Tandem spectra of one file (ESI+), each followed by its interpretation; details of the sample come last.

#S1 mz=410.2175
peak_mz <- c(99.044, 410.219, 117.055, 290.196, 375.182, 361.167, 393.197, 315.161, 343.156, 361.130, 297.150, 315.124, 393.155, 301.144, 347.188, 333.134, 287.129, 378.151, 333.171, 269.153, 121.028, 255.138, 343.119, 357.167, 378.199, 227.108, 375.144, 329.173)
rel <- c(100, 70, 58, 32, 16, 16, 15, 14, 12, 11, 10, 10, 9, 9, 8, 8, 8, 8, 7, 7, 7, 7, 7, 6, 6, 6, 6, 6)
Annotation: Composition C21H32NO7+; not identified further. Elutes at 453 s.
Peak assignments: 99.044 = C5H7O2+; 117.055 = C5H9O3+; 121.028 = C7H5O2+; 269.153 = C18H21O2+; 290.196 = C14H28NO5+; 297.150 = C19H21O3+; 301.144 = C18H21O4+; 315.124 = C18H19O5+ loss of C3H13NO2; 315.161 = C19H23O4+ loss of C2H9NO3; 333.134 = C18H21O6+ loss of C3H11NO; 333.171 = C19H25O5+ loss of C2H7NO2; 375.182 = C21H27O6+ loss of H2O + NH3; 410.219 = precursor

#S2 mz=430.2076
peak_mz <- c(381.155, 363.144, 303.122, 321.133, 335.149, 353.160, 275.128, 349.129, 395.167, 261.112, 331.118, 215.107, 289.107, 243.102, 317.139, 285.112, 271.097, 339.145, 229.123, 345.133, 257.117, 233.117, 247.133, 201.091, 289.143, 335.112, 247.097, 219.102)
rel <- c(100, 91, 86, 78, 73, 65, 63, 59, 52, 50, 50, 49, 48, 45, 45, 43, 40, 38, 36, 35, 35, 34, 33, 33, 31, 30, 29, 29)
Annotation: Composition C20H32NO9+; not identified further. Elutes at 453 s.
Peak assignments: 201.091 = C13H13O2+; 215.107 = C14H15O2+; 219.102 = C13H15O3+; 229.123 = C15H17O2+; 233.117 = C14H17O3+; 247.133 = C15H19O3+; 285.112 = C17H17O4+; 289.143 = C17H21O4+; 303.122 = C17H19O5+; 317.139 = C18H21O5+; 321.133 = C17H21O6+; 331.118 = C18H19O6+ loss of C2H13NO3; 335.112 = C17H19O7+ loss of C3H13NO2; 335.149 = C18H23O6+ loss of C2H9NO3; 339.145 = C17H23O7+ loss of C3H9NO2; 345.133 = C19H21O6+ loss of CH11NO3; 349.129 = C18H21O7+ loss of C2H11NO2; 353.160 = C18H25O7+ loss of C2H7NO2; 363.144 = C19H23O7+ loss of CH9NO2; 381.155 = C19H25O8+ loss of CH7NO

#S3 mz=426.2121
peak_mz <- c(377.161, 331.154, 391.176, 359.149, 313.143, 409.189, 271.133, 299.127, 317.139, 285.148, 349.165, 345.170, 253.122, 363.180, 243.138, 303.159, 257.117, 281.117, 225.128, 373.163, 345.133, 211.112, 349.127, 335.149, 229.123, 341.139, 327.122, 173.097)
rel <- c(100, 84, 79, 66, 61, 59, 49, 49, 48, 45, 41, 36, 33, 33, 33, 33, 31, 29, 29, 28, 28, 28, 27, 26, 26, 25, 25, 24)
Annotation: Ion C21H32NO8+, likely [M+NH4]+ of C21H28O8; structure open. Elutes at 455 s.
Peak assignments: 173.097 = C12H13O+; 211.112 = C15H15O+; 225.128 = C16H17O+; 229.123 = C15H17O2+; 243.138 = C16H19O2+; 281.117 = C18H17O3+; 285.148 = C18H21O3+; 299.127 = C18H19O4+; 303.159 = C18H23O4+; 313.143 = C19H21O4+; 317.139 = C18H21O5+; 327.122 = C19H19O5+ loss of C2H13NO3; 331.154 = C19H23O5+ loss of C2H9NO3; 335.149 = C18H23O6+ loss of C3H9NO2; 341.139 = C20H21O5+ loss of CH11NO3; 345.133 = C19H21O6+ loss of C2H11NO2; 345.170 = C20H25O5+ loss of CH7NO3; 349.127 = C18H21O7+ loss of C3H11NO; 349.165 = C19H25O6+ loss of C2H7NO2; 359.149 = C20H23O6+ loss of CH9NO2; 363.180 = C20H27O6+ loss of CH5NO2; 377.161 = C20H25O7+ loss of CH7NO; 391.176 = C21H27O7+ loss of H2O + NH3

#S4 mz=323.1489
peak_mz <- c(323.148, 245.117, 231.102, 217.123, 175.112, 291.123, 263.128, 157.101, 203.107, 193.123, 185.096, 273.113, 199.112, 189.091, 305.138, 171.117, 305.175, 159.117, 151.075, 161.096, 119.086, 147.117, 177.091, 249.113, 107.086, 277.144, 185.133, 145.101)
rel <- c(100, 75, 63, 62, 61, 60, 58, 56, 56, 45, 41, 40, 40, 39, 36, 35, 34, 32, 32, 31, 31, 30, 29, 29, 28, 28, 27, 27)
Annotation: Ion C17H23O6+, likely [M+H]+ of C17H22O6; structure open. Elutes at 456 s.
Peak assignments: 107.086 = C8H11+; 119.086 = C9H11+; 145.101 = C11H13+; 147.117 = C11H15+; 151.075 = C9H11O2+; 157.101 = C12H13+; 159.117 = C12H15+; 161.096 = C11H13O+; 171.117 = C13H15+; 175.112 = C12H15O+; 177.091 = C11H13O2+; 185.096 = C13H13O+; 185.133 = C14H17+; 189.091 = C12H13O2+; 193.123 = C12H17O2+; 199.112 = C14H15O+; 203.107 = C13H15O2+; 217.123 = C14H17O2+; 231.102 = C14H15O3+ loss of C3H8O3; 245.117 = C15H17O3+ loss of C2H6O3; 249.113 = C14H17O4+ loss of C3H6O2; 263.128 = C15H19O4+ loss of C2H4O2; 273.113 = C16H17O4+ loss of CH6O2; 277.144 = C16H21O4+ loss of CH2O2; 291.123 = C16H19O5+ loss of CH4O; 305.138 = C17H21O5+ loss of H2O; 323.148 = precursor

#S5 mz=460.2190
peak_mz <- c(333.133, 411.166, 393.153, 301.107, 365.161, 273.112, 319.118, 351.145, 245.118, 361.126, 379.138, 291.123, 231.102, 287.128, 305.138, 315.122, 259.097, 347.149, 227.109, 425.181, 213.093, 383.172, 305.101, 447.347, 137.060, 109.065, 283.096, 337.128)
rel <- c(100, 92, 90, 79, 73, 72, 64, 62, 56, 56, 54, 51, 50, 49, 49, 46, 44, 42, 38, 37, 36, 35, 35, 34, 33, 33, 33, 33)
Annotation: Ion C21H34NO10+, likely [M+NH4]+ of C21H30O10; structure open. Elutes at 459 s.
Peak assignments: 109.065 = C7H9O+; 137.060 = C8H9O2+; 231.102 = C14H15O3+; 245.118 = C15H17O3+; 315.122 = C18H19O5+; 333.133 = C18H21O6+; 347.149 = C19H23O6+; 351.145 = C18H23O7+; 365.161 = C19H25O7+ loss of C2H9NO3; 379.138 = C19H23O8+ loss of C2H11NO2; 393.153 = C20H25O8+ loss of CH9NO2; 411.166 = C20H27O9+ loss of CH7NO; 425.181 = C21H29O9+ loss of H2O + NH3

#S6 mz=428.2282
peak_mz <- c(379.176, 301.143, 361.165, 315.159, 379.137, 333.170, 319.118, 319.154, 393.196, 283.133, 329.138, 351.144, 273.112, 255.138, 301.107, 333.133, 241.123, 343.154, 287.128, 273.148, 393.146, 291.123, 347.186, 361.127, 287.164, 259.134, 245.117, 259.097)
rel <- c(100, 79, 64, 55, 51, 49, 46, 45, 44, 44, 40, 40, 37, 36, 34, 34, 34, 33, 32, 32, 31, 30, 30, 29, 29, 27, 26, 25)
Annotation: Ion C21H34NO8+, likely [M+NH4]+ of C21H30O8; structure open. Elutes at 461 s.
Peak assignments: 283.133 = C18H19O3+; 287.164 = C18H23O3+; 301.143 = C18H21O4+; 315.159 = C19H23O4+; 319.154 = C18H23O5+; 329.138 = C19H21O5+ loss of C2H13NO3; 333.133 = C18H21O6+ loss of C3H13NO2; 333.170 = C19H25O5+ loss of C2H9NO3; 343.154 = C20H23O5+ loss of CH11NO3; 347.186 = C20H27O5+ loss of CH7NO3; 351.144 = C18H23O7+ loss of C3H11NO; 361.165 = C20H25O6+ loss of CH9NO2; 379.176 = C20H27O7+ loss of CH7NO

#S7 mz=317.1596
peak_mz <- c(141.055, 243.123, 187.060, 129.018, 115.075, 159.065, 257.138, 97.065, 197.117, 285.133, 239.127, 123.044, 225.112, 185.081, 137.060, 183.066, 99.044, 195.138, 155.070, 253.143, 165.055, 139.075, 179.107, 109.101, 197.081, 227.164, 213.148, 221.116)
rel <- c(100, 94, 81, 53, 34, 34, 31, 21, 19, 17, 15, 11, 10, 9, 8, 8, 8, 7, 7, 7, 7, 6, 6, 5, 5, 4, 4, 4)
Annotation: Composition C15H25O7+; not identified further. Elutes at 463 s.
Peak assignments: 97.065 = C6H9O+; 99.044 = C5H7O2+; 109.101 = C8H13+; 115.075 = C6H11O2+; 123.044 = C7H7O2+; 129.018 = C5H5O4+; 137.060 = C8H9O2+; 139.075 = C8H11O2+; 141.055 = C7H9O3+; 155.070 = C8H11O3+; 159.065 = C7H11O4+; 165.055 = C9H9O3+; 179.107 = C11H15O2+; 183.066 = C9H11O4+; 185.081 = C9H13O4+; 187.060 = C8H11O5+; 195.138 = C12H19O2+; 197.081 = C10H13O4+; 197.117 = C11H17O3+; 225.112 = C12H17O4+ loss of C3H8O3; 227.164 = C13H23O3+ loss of C2H2O4; 239.127 = C13H19O4+ loss of C2H6O3; 243.123 = C12H19O5+ loss of C3H6O2; 253.143 = C14H21O4+ loss of CH2O2 + H2O; 257.138 = C13H21O5+ loss of C2H4O2; 285.133 = C14H21O6+ loss of CH4O

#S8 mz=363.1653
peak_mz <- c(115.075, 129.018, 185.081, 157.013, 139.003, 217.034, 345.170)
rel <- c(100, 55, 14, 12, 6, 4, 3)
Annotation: Ion C16H27O9+, likely [M+H]+ of C16H26O9; structure open. Class: Carboxylic acids and derivatives. Elutes at 464 s.
Peak assignments: 115.075 = C6H11O2+; 129.018 = C5H5O4+; 157.013 = C6H5O5+; 185.081 = C9H13O4+; 217.034 = C8H9O7+

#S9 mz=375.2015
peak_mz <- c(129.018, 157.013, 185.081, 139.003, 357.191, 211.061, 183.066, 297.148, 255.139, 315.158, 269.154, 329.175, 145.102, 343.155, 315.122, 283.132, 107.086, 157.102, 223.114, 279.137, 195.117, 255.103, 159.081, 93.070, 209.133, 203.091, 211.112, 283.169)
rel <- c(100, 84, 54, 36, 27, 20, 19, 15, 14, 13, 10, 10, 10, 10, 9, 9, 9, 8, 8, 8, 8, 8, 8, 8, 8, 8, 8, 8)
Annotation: Ion C18H31O8+, likely [M+H]+ of C18H30O8; structure open. Class: Carboxylic acids and derivatives. Elutes at 464 s.
Peak assignments: 93.070 = C7H9+; 107.086 = C8H11+; 129.018 = C5H5O4+; 145.102 = C11H13+; 157.013 = C6H5O5+; 157.102 = C12H13+; 159.081 = C11H11O+; 183.066 = C9H11O4+; 185.081 = C9H13O4+; 195.117 = C15H15+; 203.091 = C9H15O5+; 209.133 = C16H17+; 211.112 = C15H15O+; 255.139 = C17H19O2+; 357.191 = C18H29O7+ loss of H2O

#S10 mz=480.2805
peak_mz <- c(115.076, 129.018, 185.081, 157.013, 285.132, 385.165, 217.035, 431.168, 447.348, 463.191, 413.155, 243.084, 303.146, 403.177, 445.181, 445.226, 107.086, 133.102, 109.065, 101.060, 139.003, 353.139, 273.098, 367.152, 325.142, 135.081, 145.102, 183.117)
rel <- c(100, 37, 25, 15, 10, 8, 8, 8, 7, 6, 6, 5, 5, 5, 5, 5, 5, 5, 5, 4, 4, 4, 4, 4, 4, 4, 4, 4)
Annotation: Ion C22H42NO10+, likely [M+NH4]+ of C22H38O10; structure open. Elutes at 465 s.
Peak assignments: 101.060 = C5H9O2+; 107.086 = C8H11+; 109.065 = C7H9O+; 115.076 = C6H11O2+; 129.018 = C5H5O4+; 133.102 = C10H13+; 135.081 = C9H11O+; 157.013 = C6H5O5+; 185.081 = C9H13O4+; 217.035 = C8H9O7+

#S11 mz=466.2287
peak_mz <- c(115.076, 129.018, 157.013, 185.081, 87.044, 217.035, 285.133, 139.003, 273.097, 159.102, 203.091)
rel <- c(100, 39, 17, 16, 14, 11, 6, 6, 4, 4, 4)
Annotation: Ion C20H36NO11+, likely [M+NH4]+ of C20H32O11; structure open. Class: Carboxylic acids and derivatives. Elutes at 467 s.
Peak assignments: 87.044 = C4H7O2+; 115.076 = C6H11O2+; 129.018 = C5H5O4+; 157.013 = C6H5O5+; 185.081 = C9H13O4+; 217.035 = C8H9O7+; 273.097 = C12H17O7+; 285.133 = C14H21O6+

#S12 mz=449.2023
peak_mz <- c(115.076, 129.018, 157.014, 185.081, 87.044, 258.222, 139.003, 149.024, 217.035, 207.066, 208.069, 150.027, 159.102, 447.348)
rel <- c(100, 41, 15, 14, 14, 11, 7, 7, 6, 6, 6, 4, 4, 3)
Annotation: Ion C20H33O11+, likely [M+H]+ of C20H32O11; structure open. Class: Carboxylic acids and derivatives. Elutes at 467 s.
Peak assignments: 87.044 = C4H7O2+; 115.076 = C6H11O2+; 129.018 = C5H5O4+; 149.024 = C8H5O3+; 157.014 = C6H5O5+; 185.081 = C9H13O4+; 207.066 = C11H11O4+; 217.035 = C8H9O7+

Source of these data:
Species named by the depositors: Coral reef
Study design: Exudates released by coral reef primary producers (two corals and three algal types) from Mo'orea were profiled by untargeted LC-MS/MS in incubation experiments. The design compares producer incubations with control seawater aquaria, in day and night incubations.
Sample: setting: coral reef, Mo'orea (mesocosm incubation); material: seawater exudate (dissolved organic matter)
Title: IIN - Coral Reef Metabolites Moorea
